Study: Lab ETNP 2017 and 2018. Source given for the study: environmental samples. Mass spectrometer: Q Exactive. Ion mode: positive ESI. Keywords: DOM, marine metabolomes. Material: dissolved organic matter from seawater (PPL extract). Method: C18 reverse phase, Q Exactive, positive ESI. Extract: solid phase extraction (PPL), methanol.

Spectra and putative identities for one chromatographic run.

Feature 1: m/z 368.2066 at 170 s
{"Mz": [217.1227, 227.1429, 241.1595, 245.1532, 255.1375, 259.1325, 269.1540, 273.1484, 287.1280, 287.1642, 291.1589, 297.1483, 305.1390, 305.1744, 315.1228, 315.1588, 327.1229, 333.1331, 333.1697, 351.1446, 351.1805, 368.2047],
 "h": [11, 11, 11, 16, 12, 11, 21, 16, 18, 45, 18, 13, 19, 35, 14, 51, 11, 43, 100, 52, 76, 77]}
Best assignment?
Likely formula C19H26O6 ([M+NH4]+, ion C19H30NO6+).
Peaks: 368.2047 precursor | 351.1805 C19H27O6+ loss of NH3 | 333.1697 C19H25O5+ loss of H2O + NH3 | 315.1588 C19H23O4+ loss of 2 H2O + NH3 | 305.1744 C18H25O4+ loss of CH5NO2 | 305.1390 C17H21O5+ loss of C2H9NO | 297.1483 C19H21O3+ loss of H9NO3 | 291.1589 C17H23O4+ loss of C2H7NO2 | 287.1642 C18H23O3+ loss of CH7NO3 | 287.1280 C17H19O4+ loss of C2H11NO2 | 273.1484 C17H21O3+ loss of C2H9NO3 | 269.1540 C18H21O2+ loss of CH9NO4 | 259.1325 C16H19O3+ loss of C3H11NO3 | 255.1375 C17H19O2+ loss of C2H11NO4 | 245.1532 C16H21O2+ loss of C3H9NO4 | 241.1595 C17H21O+ loss of C2H9NO5 | 227.1429 C16H19O+ loss of C3H11NO5 | 217.1227 C14H17O2+ loss of C5H13NO4

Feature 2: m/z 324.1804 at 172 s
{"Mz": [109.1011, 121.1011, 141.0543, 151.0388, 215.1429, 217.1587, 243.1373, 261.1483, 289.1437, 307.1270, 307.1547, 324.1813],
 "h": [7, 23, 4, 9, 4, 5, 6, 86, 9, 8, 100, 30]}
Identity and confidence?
Ion formula C17H26NO5+; adduct and structure open.
Peaks: 324.1813 precursor | 307.1547 C17H23O5+ loss of NH3 | 289.1437 C17H21O4+ loss of H2O + NH3 | 261.1483 C16H21O3+ loss of CH5NO2 | 243.1373 C16H19O2+ loss of CH7NO3 | 217.1587 C15H21O+ loss of C2H5NO4 | 215.1429 C15H19O+ loss of C2H7NO4 | 151.0388 C8H7O3+ loss of C9H19NO2 | 141.0543 C7H9O3+ loss of C10H17NO2 | 121.1011 C9H13+ | 109.1011 C8H13+

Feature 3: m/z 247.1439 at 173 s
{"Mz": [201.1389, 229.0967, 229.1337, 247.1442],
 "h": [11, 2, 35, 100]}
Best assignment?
Ion formula C14H19N2O2+; adduct and structure open.
Peaks: 247.1442 precursor | 229.1337 C14H17N2O+ loss of H2O | 201.1389 C13H17N2+ loss of CH2O2

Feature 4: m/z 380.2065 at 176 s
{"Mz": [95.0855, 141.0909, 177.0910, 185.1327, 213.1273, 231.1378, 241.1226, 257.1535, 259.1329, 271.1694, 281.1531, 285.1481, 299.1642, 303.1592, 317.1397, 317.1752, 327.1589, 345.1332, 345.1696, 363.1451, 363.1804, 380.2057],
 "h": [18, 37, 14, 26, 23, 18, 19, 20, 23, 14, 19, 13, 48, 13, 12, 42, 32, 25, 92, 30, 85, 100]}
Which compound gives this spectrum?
Ion formula C20H30NO6+; adduct and structure open.
Peaks: 380.2057 precursor | 363.1804 C20H27O6+ loss of NH3 | 345.1696 C20H25O5+ loss of H2O + NH3 | 327.1589 C20H23O4+ loss of 2 H2O + NH3 | 317.1752 C19H25O4+ loss of CH5NO2 | 303.1592 C18H23O4+ loss of C2H7NO2 | 299.1642 C19H23O3+ loss of CH7NO3 | 285.1481 C18H21O3+ loss of C2H9NO3 | 281.1531 C19H21O2+ loss of CH9NO4 | 271.1694 C18H23O2+ loss of C2H7NO4 | 259.1329 C16H19O3+ loss of C4H11NO3 | 257.1535 C17H21O2+ loss of C3H9NO4 | 231.1378 C15H19O2+ loss of C5H11NO4 | 213.1273 C15H17O+ loss of C5H13NO5 | 185.1327 C14H17+ loss of C6H13NO6 | 177.0910 C11H13O2+ | 141.0909 C8H13O2+ | 95.0855 C7H11+

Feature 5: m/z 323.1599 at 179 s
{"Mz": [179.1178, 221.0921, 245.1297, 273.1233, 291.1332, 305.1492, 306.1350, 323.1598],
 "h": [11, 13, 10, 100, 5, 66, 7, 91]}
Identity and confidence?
Likely formula C16H22N2O5 ([M+H]+, ion C16H23N2O5+).
Peaks: 323.1598 precursor | 305.1492 C16H21N2O4+ loss of H2O | 291.1332 C15H19N2O4+ loss of CH4O | 273.1233 C15H17N2O3+ loss of CH6O2 | 221.0921 C11H13N2O3+ loss of C5H10O2 | 179.1178 C10H15N2O+ loss of C6H8O4

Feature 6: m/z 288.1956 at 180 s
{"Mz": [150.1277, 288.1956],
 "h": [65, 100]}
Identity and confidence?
Ion formula C18H26NO2+; adduct and structure open.
Peaks: 288.1956 precursor | 150.1277 C10H16N+ loss of C8H10O2

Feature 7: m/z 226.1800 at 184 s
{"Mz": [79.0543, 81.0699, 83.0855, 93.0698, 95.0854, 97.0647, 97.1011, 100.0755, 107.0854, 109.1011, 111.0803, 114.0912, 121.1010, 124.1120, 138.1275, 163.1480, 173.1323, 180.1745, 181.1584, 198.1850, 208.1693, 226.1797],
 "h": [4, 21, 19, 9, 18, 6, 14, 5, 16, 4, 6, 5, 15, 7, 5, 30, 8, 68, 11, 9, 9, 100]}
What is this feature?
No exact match. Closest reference: Brassylic acid, O=C(O)CCCCCCCCCCCC(=O)O ([M+H-H2O]+ 227.1642), shifted by -0.9840 (+HN -O). Ion formula C13H24NO2+. Suggests O replaced by NH (such as acid to amide). The link is tentative.
Peaks: 226.1797 precursor | 208.1693 C13H22NO+ loss of H2O | 181.1584 C12H21O+ loss of CH3NO | 180.1745 C12H22N+ loss of CH2O2 | 173.1323 C13H17+ loss of 2 H2O + NH3 | 163.1480 C12H19+ loss of CH5NO2 | 138.1275 C9H16N+ loss of C4H8O2 | 124.1120 C8H14N+ loss of C5H10O2 | 121.1010 C9H13+ loss of C4H11NO2 | 114.0912 C6H12NO+ loss of C7H12O | 111.0803 C7H11O+ loss of C6H13NO | 109.1011 C8H13+ loss of C5H11NO2 | 107.0854 C8H11+ loss of C5H13NO2 | 100.0755 C5H10NO+ loss of C8H14O | 97.1011 C7H13+ loss of C6H11NO2 | 97.0647 C6H9O+ loss of C7H15NO | 95.0854 C7H11+ loss of C6H13NO2 | 93.0698 C7H9+ loss of C6H15NO2 | 83.0855 C6H11+ loss of C7H13NO2 | 81.0699 C6H9+ loss of C7H15NO2 | 79.0543 C6H7+ loss of C7H17NO2

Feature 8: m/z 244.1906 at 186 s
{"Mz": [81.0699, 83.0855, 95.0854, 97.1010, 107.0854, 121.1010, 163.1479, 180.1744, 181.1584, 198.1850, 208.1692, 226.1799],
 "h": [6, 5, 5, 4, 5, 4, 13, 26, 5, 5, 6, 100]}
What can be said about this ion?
Likely formula C13H25NO3 ([M+H]+, ion C13H26NO3+). Likely class: Fatty Acyls.
Candidates for C13H25NO3 [M+H]+, with the chance of each: 13-amino-13-oxotridecanoic acid, NC(=O)CCCCCCCCCCCC(=O)O (in silico), p=21% | not listed, p=79%
Peaks: 226.1799 C13H24NO2+ loss of H2O | 208.1692 C13H22NO+ loss of 2 H2O | 198.1850 C12H24NO+ loss of CH2O2 | 181.1584 C12H21O+ loss of CH5NO2 | 180.1744 C12H22N+ loss of CH2O2 + H2O | 163.1479 C12H19+ loss of CH7NO3 | 121.1010 C9H13+ loss of C4H13NO3 | 107.0854 C8H11+ loss of C5H15NO3 | 97.1010 C7H13+ loss of C6H13NO3 | 95.0854 C7H11+ loss of C6H15NO3 | 83.0855 C6H11+ loss of C7H15NO3 | 81.0699 C6H9+ loss of C7H17NO3

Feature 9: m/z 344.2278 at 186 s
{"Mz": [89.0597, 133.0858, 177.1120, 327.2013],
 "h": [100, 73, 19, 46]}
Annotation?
[M+NH4]+ of C14H30O8: heptaethylene glycol, OCCOCCOCCOCCOCCOCCOCCO. Likely class: Organooxygen compounds.
Candidates for C14H30O8 [M+NH4]+, with the chance of each: heptaethylene glycol, OCCOCCOCCOCCOCCOCCOCCO, p=96% | not listed, p=4%
Peaks: 327.2013 C14H31O8+ loss of NH3 | 177.1120 C8H17O4+ (piece *CCOCCOCCOCCO) | 133.0858 C6H13O3+ (piece *CCOCCOCCO) | 89.0597 C4H9O2+ (piece *CCOCCO)

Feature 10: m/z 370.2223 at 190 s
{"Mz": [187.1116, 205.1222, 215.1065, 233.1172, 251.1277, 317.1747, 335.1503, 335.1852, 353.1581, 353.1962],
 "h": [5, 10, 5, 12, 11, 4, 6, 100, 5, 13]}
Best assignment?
Likely formula C19H28O6 ([M+NH4]+, ion C19H32NO6+).
Peaks: 353.1962 C19H29O6+ loss of NH3 | 335.1852 C19H27O5+ loss of H2O + NH3 | 317.1747 C19H25O4+ loss of 2 H2O + NH3 | 251.1277 C14H19O4+ loss of C5H13NO2 | 205.1222 C13H17O2+ loss of C6H15NO4 | 187.1116 C13H15O+ loss of C6H17NO5

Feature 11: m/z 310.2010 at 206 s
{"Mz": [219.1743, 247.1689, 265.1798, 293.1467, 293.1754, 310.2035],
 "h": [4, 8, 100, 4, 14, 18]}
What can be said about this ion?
Ion formula C17H28NO4+; adduct and structure open.
Peaks: 310.2035 precursor | 293.1754 C17H25O4+ loss of NH3 | 265.1798 C16H25O3+ loss of CH3NO | 247.1689 C16H23O2+ loss of CH5NO2 | 219.1743 C15H23O+ loss of C2H5NO3

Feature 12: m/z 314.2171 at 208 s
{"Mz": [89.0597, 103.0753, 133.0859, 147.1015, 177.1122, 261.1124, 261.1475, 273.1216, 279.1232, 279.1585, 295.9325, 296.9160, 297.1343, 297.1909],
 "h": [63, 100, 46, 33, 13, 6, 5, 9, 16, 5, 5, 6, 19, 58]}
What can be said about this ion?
Likely formula C13H28O7 ([M+NH4]+, ion C13H32NO7+).
Candidates for C13H28O7 [M+NH4]+, with the chance of each: hexaethylene glycol monomethyl ether, COCCOCCOCCOCCOCCOCCO, p=46% | not listed, p=54%
Peaks: 297.1909 C13H29O7+ loss of NH3 | 147.1015 C7H15O3+ loss of C6H17NO4 | 133.0859 C6H13O3+ loss of C7H19NO4 | 103.0753 C5H11O2+ | 89.0597 C4H9O2+

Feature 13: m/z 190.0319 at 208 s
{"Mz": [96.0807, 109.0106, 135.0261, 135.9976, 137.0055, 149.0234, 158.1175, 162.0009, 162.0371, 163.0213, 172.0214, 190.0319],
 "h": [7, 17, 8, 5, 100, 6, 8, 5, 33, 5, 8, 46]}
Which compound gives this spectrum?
Ion formula C10H8NOS+; adduct and structure open.
Peaks: 190.0319 precursor | 172.0214 C10H6NS+ loss of H2O | 163.0213 C9H7OS+ loss of HCN | 162.0371 C9H8NS+ loss of CO | 137.0055 C7H5OS+ loss of C3H3N | 135.0261 C8H7S+ loss of C2HNO | 109.0106 C6H5S+ loss of C4H3NO

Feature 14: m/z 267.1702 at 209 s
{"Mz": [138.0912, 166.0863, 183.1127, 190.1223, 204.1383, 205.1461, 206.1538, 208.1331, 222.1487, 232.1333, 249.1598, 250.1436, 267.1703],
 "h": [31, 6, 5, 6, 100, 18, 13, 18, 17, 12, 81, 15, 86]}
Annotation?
Ion formula C14H23N2O3+; adduct and structure open.
Peaks: 267.1703 precursor | 250.1436 C14H20NO3+ loss of NH3 | 249.1598 C14H21N2O2+ loss of H2O | 232.1333 C14H18NO2+ loss of H2O + NH3 | 222.1487 C13H20NO2+ loss of CH3NO | 208.1331 C12H18NO2+ loss of C2H5NO | 206.1538 C13H20NO+ loss of CH3NO2 | 205.1461 C13H19NO+• | 204.1383 C13H18NO+ loss of CH5NO2 | 190.1223 C12H16NO+ loss of C2H7NO2 | 183.1127 C9H15N2O2+ loss of C5H8O | 166.0863 C9H12NO2+ loss of C5H11NO | 138.0912 C8H12NO+ loss of C6H11NO2

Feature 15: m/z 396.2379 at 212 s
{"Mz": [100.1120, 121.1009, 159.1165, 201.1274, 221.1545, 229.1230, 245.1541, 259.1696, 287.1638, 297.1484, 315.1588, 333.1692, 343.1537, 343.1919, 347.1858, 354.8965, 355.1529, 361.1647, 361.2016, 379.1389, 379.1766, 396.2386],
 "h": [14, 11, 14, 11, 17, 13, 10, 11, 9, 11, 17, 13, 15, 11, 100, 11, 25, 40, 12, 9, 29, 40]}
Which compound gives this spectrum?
Likely formula C21H30O6 ([M+NH4]+, ion C21H34NO6+).
Peaks: 396.2386 precursor | 361.2016 C21H29O5+ loss of H2O + NH3 | 347.1858 C20H27O5+ loss of CH7NO | 333.1692 C19H25O5+ loss of C2H9NO | 315.1588 C19H23O4+ loss of C2H11NO2 | 297.1484 C19H21O3+ loss of C2H13NO3 | 287.1638 C18H23O3+ loss of C3H11NO3 | 259.1696 C17H23O2+ loss of C4H11NO4 | 245.1541 C16H21O2+ loss of C5H13NO4 | 221.1545 C14H21O2+ loss of C7H13NO4 | 201.1274 C14H17O+ loss of C7H17NO5 | 159.1165 C12H15+ | 121.1009 C9H13+

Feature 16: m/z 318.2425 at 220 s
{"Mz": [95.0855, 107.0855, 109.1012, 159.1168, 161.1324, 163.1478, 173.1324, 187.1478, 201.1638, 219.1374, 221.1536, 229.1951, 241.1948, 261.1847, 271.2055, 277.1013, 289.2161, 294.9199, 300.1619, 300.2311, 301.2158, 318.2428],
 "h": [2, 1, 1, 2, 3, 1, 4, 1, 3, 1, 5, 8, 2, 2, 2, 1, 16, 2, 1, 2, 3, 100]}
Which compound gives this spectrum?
Ion formula C20H32NO2+; adduct and structure open.
Peaks: 318.2428 precursor | 301.2158 C20H29O2+ loss of NH3 | 289.2161 C19H29O2+ loss of CH3N | 271.2055 C19H27O+ loss of CH5NO | 261.1847 C17H25O2+ loss of C3H7N | 241.1948 C18H25+ loss of C2H7NO2 | 229.1951 C17H25+ loss of C3H7NO2 | 221.1536 C14H21O2+ loss of C6H11N | 219.1374 C14H19O2+ loss of C6H13N | 201.1638 C15H21+ loss of C5H11NO2 | 187.1478 C14H19+ loss of C6H13NO2 | 173.1324 C13H17+ loss of C7H15NO2 | 163.1478 C12H19+ loss of C8H13NO2 | 161.1324 C12H17+ loss of C8H15NO2 | 159.1168 C12H15+ loss of C8H17NO2 | 109.1012 C8H13+ | 107.0855 C8H11+ | 95.0855 C7H11+

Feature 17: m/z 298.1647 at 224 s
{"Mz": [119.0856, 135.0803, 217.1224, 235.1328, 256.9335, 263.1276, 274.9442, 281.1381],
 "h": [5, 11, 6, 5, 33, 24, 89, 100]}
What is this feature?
Likely formula C15H20O5 ([M+NH4]+, ion C15H24NO5+).
Peaks: 281.1381 C15H21O5+ loss of NH3 | 263.1276 C15H19O4+ loss of H2O + NH3 | 235.1328 C14H19O3+ loss of CH5NO2 | 217.1224 C14H17O2+ loss of CH7NO3 | 135.0803 C9H11O+ loss of C6H13NO4 | 119.0856 C9H11+ loss of C6H13NO5

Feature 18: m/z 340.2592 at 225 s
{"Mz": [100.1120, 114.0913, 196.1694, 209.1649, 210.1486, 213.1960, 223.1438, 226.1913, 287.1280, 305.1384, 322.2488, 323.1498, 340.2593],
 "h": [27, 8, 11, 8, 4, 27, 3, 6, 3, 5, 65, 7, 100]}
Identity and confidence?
Likely formula C18H33N3O3 ([M+H]+, ion C18H34N3O3+).
Candidates for C18H33N3O3 [M+H]+, with the chance of each: O=C1CCCCCNC(=O)CCCCC(=O)NCCCCCCN1 (in silico), p=17% | O=C1CCCCCNC(=O)CCCCCNC(=O)CCCCCN1, p=12% | not listed, p=71%
Peaks: 340.2593 precursor | 322.2488 C18H32N3O2+ loss of H2O | 226.1913 C12H24N3O+ loss of C6H10O2 | 223.1438 C12H19N2O2+ loss of C6H15NO | 213.1960 C12H25N2O+ loss of C6H9NO2 | 210.1486 C12H20NO2+ loss of C6H14N2O | 209.1649 C12H21N2O+ loss of C6H13NO2 | 196.1694 C12H22NO+ loss of C6H12N2O2 | 114.0913 C6H12NO+ | 100.1120 C6H14N+

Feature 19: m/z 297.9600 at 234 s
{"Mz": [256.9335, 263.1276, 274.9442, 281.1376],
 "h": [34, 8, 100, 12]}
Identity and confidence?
Not annotated.

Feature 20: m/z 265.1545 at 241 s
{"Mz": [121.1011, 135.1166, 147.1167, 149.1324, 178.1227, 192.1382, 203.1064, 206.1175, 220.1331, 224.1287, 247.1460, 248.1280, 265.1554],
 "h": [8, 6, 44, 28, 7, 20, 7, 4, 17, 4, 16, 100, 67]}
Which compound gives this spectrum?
Ion formula C14H21N2O3+; adduct and structure open.
Peaks: 265.1554 precursor | 248.1280 C14H18NO3+ loss of NH3 | 224.1287 C12H18NO3+ loss of C2H3N | 220.1331 C13H18NO2+ loss of CH3NO | 206.1175 C12H16NO2+ loss of C2H5NO | 203.1064 C13H15O2+ loss of CH6N2O | 192.1382 C12H18NO+ loss of C2H3NO2 | 178.1227 C11H16NO+ loss of C3H5NO2 | 149.1324 C11H17+ loss of C3H4N2O3 | 147.1167 C11H15+ loss of C3H6N2O3 | 135.1166 C10H15+ loss of C4H6N2O3 | 121.1011 C9H13+ loss of C5H8N2O3

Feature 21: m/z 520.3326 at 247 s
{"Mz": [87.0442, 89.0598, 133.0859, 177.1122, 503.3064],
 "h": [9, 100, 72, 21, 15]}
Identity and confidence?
[M+NH4]+ of undecaethylene glycol (C22H46O12); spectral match. OCCOCCOCCOCCOCCOCCOCCOCCOCCOCCOCCO. (Organooxygen compounds).
Peaks: 503.3064 C22H47O12+ loss of NH3 | 177.1122 C8H17O4+ (piece *CCOCCOCCOCCO) | 133.0859 C6H13O3+ (piece *CCOCCOCCO) | 89.0598 C4H9O2+ (piece *CCOCCO) | 87.0442 C4H7O2+

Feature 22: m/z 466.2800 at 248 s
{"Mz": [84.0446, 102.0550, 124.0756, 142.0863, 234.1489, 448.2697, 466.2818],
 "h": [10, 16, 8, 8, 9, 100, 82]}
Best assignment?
Ion formula C25H40NO7+; adduct and structure open.
Peaks: 466.2818 precursor | 448.2697 C25H38NO6+ loss of H2O | 234.1489 C14H20NO2+ | 142.0863 C7H12NO2+ | 124.0756 C7H10NO+ | 102.0550 C4H8NO2+ | 84.0446 C4H6NO+

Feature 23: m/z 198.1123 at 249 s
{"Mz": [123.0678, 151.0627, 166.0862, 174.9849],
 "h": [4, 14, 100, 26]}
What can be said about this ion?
Likely formula C10H15NO3 ([M+H]+, ion C10H16NO3+).
Peaks: 166.0862 C9H12NO2+ loss of CH4O | 151.0627 C8H9NO2+•

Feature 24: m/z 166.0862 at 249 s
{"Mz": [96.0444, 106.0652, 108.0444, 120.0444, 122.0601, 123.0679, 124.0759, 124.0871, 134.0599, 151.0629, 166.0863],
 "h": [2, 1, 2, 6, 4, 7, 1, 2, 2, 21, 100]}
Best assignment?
Ion formula C9H12NO2+; adduct and structure open.
Peaks: 166.0863 precursor | 151.0629 C8H9NO2+• | 134.0599 C8H8NO+ loss of CH4O | 124.0759 C7H10NO+ loss of C2H2O | 123.0679 C7H9NO+• | 122.0601 C7H8NO+ loss of C2H4O | 120.0444 C7H6NO+ loss of C2H6O | 108.0444 C6H6NO+ loss of C3H6O | 106.0652 C7H8N+ loss of C2H4O2 | 96.0444 C5H6NO+ loss of C4H6O

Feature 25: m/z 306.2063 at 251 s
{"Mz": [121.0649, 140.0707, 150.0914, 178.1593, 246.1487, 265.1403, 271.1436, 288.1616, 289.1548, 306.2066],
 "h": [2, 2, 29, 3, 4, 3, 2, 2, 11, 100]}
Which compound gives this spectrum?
Ion formula C18H28NO3+; adduct and structure open.
Peaks: 306.2066 precursor | 246.1487 C15H20NO2+ loss of C3H8O | 178.1593 C12H20N+ loss of C6H8O3 | 150.0914 C9H12NO+ loss of C9H16O2 | 140.0707 C7H10NO2+ loss of C11H18O | 121.0649 C8H9O+ loss of C10H19NO2
